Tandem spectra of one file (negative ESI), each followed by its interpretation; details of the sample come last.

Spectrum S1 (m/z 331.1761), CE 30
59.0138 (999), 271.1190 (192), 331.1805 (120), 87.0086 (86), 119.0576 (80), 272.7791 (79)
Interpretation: Composition C16H27O7-; not identified further. Elutes at 14.0 min.
Annotated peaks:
  271.1190 = C13H19O6-
  87.0086 = C3H3O3-
  59.0138 = C2H3O2-

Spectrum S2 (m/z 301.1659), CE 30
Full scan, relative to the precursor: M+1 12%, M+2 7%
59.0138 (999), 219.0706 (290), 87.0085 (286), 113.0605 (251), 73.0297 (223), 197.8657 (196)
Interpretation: Composition C15H25O6-; not identified further. Elutes at 14.0 min.
Annotated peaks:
  113.0605 = C6H9O2-
  87.0085 = C3H3O3-
  73.0297 = C3H5O2-
  59.0138 = C2H3O2-

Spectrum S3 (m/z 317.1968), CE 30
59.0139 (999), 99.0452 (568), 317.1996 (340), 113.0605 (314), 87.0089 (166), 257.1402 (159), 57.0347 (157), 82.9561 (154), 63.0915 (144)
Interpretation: Composition C16H29O6-; not identified further. Elutes at 14.0 min.
Annotated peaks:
  317.1996 = C16H29O6- (precursor)
  257.1402 = C13H21O5-
  113.0605 = C6H9O2-
  99.0452 = C5H7O2-
  87.0089 = C3H3O3-
  59.0139 = C2H3O2-
  57.0347 = C3H5O-

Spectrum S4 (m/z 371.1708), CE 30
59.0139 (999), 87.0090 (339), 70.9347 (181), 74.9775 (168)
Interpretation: Composition C18H27O8-; not identified further. Elutes at 14.0 min.
Annotated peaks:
  87.0090 = C3H3O3-
  59.0139 = C2H3O2-

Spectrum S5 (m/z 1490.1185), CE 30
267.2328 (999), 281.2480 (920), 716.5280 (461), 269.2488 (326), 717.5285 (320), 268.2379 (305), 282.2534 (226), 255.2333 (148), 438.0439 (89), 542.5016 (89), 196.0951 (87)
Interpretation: Unknown. Elutes at 14.0 min.

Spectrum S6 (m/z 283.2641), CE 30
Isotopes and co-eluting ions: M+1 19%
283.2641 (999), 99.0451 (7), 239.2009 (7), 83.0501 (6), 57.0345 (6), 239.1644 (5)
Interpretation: Composition C18H35O2-; not identified further. Likely class: Fatty Acyls. May be an in-source fragment. Elutes at 14.0 min.
Annotated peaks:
  283.2641 = C18H35O2- (precursor)
  239.2009 = C15H27O2-
  99.0451 = C5H7O2-
  83.0501 = C5H7O-
  57.0345 = C3H5O-

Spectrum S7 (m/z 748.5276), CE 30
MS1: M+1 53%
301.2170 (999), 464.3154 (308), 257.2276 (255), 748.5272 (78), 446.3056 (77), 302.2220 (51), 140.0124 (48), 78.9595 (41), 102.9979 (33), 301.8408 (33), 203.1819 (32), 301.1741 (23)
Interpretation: Likely formula C43H76NO7P ([M-H]-, ion C43H75NO7P-). Likely class: Glycerophospholipids. Elutes at 14.0 min.
Annotated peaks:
  748.5272 = C43H75NO7P- (precursor)
  464.3154 = C23H47NO6P-
  301.2170 = C20H29O2-
  257.2276 = C19H29-
  140.0124 = C2H7NO4P-
  78.9595 = O3P-

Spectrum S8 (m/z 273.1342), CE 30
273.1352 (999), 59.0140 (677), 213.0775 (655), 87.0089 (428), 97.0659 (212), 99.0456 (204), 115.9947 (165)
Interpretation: Composition C13H21O6-; not identified further. Elutes at 14.0 min.
Annotated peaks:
  273.1352 = C13H21O6- (precursor)
  213.0775 = C10H13O5-
  99.0456 = C5H7O2-
  97.0659 = C6H9O-
  87.0089 = C3H3O3-
  59.0140 = C2H3O2-

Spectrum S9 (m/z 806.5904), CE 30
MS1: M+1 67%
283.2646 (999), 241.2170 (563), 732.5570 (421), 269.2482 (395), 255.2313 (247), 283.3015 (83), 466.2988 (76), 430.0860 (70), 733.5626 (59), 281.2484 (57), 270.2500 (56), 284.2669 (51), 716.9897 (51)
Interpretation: Lipid: PC 15:0_18:0 (C41H82NO8P, [M+CH3COO]-). Branching and the place of the chain on the backbone are not determined. Elutes at 14.0 min.
Annotated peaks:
  283.3015 = C19H39O-
  283.2646 = C18H35O2-
  281.2484 = C18H33O2-
  269.2482 = C17H33O2-
  241.2170 = C15H29O2-

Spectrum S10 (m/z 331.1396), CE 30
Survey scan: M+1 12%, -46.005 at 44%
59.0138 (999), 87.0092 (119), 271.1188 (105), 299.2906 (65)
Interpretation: Composition C15H23O8-; not identified further. Elutes at 14.0 min.
Annotated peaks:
  271.1188 = C13H19O6-
  87.0092 = C3H3O3-
  59.0138 = C2H3O2-

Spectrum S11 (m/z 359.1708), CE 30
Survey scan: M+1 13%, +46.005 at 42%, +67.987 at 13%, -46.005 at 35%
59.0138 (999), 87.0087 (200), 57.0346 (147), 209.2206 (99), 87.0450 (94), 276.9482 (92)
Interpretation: Composition C17H27O8-; not identified further. Elutes at 14.0 min.
Annotated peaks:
  87.0450 = C4H7O2-
  87.0087 = C3H3O3-
  59.0138 = C2H3O2-
  57.0346 = C3H5O-

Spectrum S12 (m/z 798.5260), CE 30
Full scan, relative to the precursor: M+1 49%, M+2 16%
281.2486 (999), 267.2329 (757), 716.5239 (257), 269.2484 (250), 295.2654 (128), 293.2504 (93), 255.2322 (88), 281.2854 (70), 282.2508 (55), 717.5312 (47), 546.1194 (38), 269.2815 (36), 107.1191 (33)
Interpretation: Not annotated. Elutes at 14.0 min.

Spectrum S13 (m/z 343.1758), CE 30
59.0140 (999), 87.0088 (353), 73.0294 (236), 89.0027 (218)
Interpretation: Composition C17H27O7-; not identified further. Elutes at 14.0 min.
Annotated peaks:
  87.0088 = C3H3O3-
  73.0294 = C3H5O2-
  59.0140 = C2H3O2-

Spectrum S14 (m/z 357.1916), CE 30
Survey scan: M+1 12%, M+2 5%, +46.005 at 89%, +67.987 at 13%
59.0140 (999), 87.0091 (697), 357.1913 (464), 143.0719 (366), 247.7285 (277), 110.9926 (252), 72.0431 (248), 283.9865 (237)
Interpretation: Composition C18H29O7-; not identified further. Elutes at 14.0 min.
Annotated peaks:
  357.1913 = C18H29O7- (precursor)
  143.0719 = C7H11O3-
  110.9926 = CH3O6-
  87.0091 = C3H3O3-
  59.0140 = C2H3O2-

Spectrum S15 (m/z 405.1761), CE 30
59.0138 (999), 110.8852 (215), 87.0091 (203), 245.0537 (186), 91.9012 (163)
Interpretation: Composition C18H29O10-; not identified further. Elutes at 14.0 min.
Annotated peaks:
  87.0091 = C3H3O3-
  59.0138 = C2H3O2-

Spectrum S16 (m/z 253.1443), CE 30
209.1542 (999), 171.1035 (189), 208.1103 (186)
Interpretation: Likely formula C14H22O4 ([M-H]-, ion C14H21O4-). Elutes at 14.0 min.
Annotated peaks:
  209.1542 = C13H21O2-
  208.1103 = C12H16O3-•
  171.1035 = C9H15O3-
Ranked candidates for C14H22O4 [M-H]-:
  C=C1C(=O)OC(CCCCCCCC)C1C(=O)O, p=0.26
  4-methyl-2-octyl-5-oxo-2H-furan-3-carboxylic acid, CCCCCCCCC1OC(=O)C(C)=C1C(=O)O, p=0.03
  something else, p=0.71

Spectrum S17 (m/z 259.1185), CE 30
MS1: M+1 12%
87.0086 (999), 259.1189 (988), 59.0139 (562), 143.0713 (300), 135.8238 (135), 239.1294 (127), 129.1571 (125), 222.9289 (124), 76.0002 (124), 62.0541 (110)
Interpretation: Composition C12H19O6-; not identified further. Elutes at 14.0 min.
Annotated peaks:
  259.1189 = C12H19O6- (precursor)
  143.0713 = C7H11O3-
  87.0086 = C3H3O3-
  59.0139 = C2H3O2-

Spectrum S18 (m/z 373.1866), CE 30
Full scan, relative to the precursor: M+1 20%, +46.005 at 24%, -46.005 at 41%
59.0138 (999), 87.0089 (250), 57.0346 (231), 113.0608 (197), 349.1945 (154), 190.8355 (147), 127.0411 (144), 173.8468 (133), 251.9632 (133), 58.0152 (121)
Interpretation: Composition C18H29O8-; not identified further. Elutes at 14.0 min.
Annotated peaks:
  113.0608 = C6H9O2-
  87.0089 = C3H3O3-
  59.0138 = C2H3O2-
  57.0346 = C3H5O-

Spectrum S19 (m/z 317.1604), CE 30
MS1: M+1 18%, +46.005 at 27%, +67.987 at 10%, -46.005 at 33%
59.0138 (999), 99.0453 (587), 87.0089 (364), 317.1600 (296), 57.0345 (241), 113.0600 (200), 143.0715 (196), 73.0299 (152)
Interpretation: Composition C15H25O7-; not identified further. Elutes at 14.0 min.
Annotated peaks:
  317.1600 = C15H25O7- (precursor)
  143.0715 = C7H11O3-
  113.0600 = C6H9O2-
  99.0453 = C5H7O2-
  87.0089 = C3H3O3-
  73.0299 = C3H5O2-
  59.0138 = C2H3O2-
  57.0345 = C3H5O-

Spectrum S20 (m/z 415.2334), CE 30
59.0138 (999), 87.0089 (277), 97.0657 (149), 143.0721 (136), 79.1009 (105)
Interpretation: Composition C21H35O8-; not identified further. Elutes at 14.0 min.
Annotated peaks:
  143.0721 = C7H11O3-
  97.0657 = C6H9O-
  87.0089 = C3H3O3-
  59.0138 = C2H3O2-

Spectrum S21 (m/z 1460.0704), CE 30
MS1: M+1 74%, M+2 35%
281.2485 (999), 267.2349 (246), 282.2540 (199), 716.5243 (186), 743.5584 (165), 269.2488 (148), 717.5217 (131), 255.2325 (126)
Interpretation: Unassigned. Elutes at 14.0 min.

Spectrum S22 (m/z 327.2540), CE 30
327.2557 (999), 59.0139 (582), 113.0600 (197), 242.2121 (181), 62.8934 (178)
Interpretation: Composition C19H35O4-; not identified further. Elutes at 14.0 min.
Annotated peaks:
  327.2557 = C19H35O4- (precursor)
  113.0600 = C6H9O2-
  59.0139 = C2H3O2-

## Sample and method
Organism or sample type: Caenorhabditis elegans
Acquired on: Thermo Orbitrap ID-X Tribrid
Genotype: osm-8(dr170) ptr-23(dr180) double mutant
Time: day 1 adult
Medium: NGM plates with OP50, 51 mM NaCl
Method: negative mode lipidomics, C18
Material: whole worms (day 1 adults)
Sample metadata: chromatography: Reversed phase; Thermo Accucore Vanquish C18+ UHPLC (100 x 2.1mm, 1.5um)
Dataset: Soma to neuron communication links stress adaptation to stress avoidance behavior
